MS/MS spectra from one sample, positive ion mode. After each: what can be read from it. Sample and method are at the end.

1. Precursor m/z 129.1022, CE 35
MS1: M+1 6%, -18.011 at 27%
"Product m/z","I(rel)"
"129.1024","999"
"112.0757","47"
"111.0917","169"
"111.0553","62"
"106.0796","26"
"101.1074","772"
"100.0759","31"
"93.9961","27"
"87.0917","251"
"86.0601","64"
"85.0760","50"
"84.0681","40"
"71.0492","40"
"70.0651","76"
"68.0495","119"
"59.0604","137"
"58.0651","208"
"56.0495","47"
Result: Likely formula C6H12N2O ([M+H]+, ion C6H13N2O+). Retention 5.6 min.
Structure candidates for C6H12N2O [M+H]+, most likely first: 4-methylpiperazine-1-carbaldehyde, CN1CCN(C=O)CC1: 35%; 1-Acetylpiperazine, CC(=O)N1CCNCC1: 4%; none of these: 61%
Peak formulas, by exact mass: 129.1024 precursor; 112.0757 C6H10NO+ (NH3 lost); 111.0917 C6H11N2+ (H2O lost); 101.1074 C5H13N2+ (CO lost); 100.0759 C5H10NO+ (CH3N lost); 87.0917 C4H11N2+ (C2H2O lost); 86.0601 C4H8NO+ (C2H5N lost); 85.0760 C4H9N2+ (C2H4O lost); 71.0492 C4H7O+ (C2H6N2 lost); 70.0651 C4H8N+ (C2H5NO lost); 68.0495 C4H6N+ (C2H7NO lost); 59.0604 C2H7N2+ (C4H6O lost); 58.0651 C3H8N+ (C3H5NO lost); 56.0495 C3H6N+ (C3H7NO lost)

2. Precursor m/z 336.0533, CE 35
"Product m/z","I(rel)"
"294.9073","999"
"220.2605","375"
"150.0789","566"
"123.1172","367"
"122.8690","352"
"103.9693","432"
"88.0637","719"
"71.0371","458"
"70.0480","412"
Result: No annotation. Retention 5.6 min.

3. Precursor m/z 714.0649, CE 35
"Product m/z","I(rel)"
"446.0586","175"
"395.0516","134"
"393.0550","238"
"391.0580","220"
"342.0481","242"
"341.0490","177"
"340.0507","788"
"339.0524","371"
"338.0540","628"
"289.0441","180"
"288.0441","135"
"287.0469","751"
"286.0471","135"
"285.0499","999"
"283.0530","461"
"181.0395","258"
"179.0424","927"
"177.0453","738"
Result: No confident match or formula. Retention 5.6 min.

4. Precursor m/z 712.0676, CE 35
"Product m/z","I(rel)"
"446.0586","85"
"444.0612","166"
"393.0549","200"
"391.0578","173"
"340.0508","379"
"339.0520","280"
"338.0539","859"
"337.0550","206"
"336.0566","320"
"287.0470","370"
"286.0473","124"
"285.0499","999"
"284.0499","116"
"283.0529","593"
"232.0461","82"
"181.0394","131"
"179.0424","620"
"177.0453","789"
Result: No confident match or formula. Retention 5.6 min.

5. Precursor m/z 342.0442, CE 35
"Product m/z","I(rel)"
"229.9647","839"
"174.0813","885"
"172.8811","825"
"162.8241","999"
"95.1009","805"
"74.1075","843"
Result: Unknown. Retention 5.6 min.

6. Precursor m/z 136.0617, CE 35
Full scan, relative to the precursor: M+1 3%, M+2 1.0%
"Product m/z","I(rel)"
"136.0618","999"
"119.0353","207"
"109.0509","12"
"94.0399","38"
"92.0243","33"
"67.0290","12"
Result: [M+H]+, C5H5N5, Nc1ncnc2[nH]cnc12, Adenine [level 2]. Class: Organoheterocyclic compounds / Imidazopyrimidines. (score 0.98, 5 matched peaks). Retention 5.6 min.
Peak formulas, by exact mass: 136.0618 precursor; 119.0353 C5H3N4+ (NH3 lost); 109.0509 C4H5N4+ (HCN lost); 94.0399 C4H4N3+ (CH2N2 lost); 92.0243 C4H2N3+ (CH4N2 lost); 67.0290 C3H3N2+ (C2H3N3 lost)

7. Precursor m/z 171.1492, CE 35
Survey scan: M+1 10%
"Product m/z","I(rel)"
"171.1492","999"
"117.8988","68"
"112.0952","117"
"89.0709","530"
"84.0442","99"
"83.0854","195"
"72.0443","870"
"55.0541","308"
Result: Likely formula C9H18N2O ([M+H]+, ion C9H19N2O+). Retention 5.6 min.
Structure candidates for C9H18N2O [M+H]+, most likely first: 3-Cyclohexyl-1,1-dimethylurea, CN(C)C(=O)NC1CCCCC1: 14%; none of these: 86%
Peak formulas, by exact mass: 171.1492 precursor; 89.0709 C3H9N2O+ (C6H10 lost); 84.0442 C4H6NO+ (C5H13N lost); 83.0854 C6H11+ (C3H8N2O lost); 72.0443 C3H6NO+ (C6H13N lost); 55.0541 C4H7+

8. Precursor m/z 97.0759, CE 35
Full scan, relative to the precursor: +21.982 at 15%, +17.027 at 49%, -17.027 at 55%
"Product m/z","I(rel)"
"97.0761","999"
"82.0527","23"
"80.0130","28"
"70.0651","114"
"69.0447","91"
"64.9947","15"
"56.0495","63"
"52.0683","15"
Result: The ion is C5H9N2+. Retention 5.6 min.
Peak formulas, by exact mass: 97.0761 precursor; 70.0651 C4H8N+ (HCN lost); 69.0447 C3H5N2+ (C2H4 lost); 56.0495 C3H6N+ (C2H3N lost)

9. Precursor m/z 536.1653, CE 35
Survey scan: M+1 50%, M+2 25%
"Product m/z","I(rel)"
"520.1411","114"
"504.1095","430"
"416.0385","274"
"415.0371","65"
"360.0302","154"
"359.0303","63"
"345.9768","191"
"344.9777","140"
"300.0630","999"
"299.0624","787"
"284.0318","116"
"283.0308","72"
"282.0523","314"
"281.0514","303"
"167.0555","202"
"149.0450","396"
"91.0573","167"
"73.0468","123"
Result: Unknown. Retention 5.6 min.

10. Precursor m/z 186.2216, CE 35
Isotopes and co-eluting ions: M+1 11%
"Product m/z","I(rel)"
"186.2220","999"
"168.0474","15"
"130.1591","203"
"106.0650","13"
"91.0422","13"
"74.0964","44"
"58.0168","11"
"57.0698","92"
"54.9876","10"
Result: The ion is C12H28N+. Likely class: Organonitrogen compounds. Retention 5.6 min.
Peak formulas, by exact mass: 186.2220 precursor; 130.1591 C8H20N+ (C4H8 lost); 74.0964 C4H12N+; 57.0698 C4H9+

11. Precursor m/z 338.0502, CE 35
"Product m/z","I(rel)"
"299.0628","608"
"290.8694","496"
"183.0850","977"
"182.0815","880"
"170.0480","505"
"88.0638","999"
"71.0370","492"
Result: Unknown. Retention 5.6 min.

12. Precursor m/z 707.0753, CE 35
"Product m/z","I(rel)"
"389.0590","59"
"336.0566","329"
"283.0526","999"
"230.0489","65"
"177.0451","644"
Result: Unknown. Retention 5.6 min.

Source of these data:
Source: Homo sapiens
Instrument: Thermo Orbitrap Fusion Lumos Tribrid
Clinical group: leukemia
Method: HILIC positive mode
Material: pre-infusion CD19 CAR-T cells
Run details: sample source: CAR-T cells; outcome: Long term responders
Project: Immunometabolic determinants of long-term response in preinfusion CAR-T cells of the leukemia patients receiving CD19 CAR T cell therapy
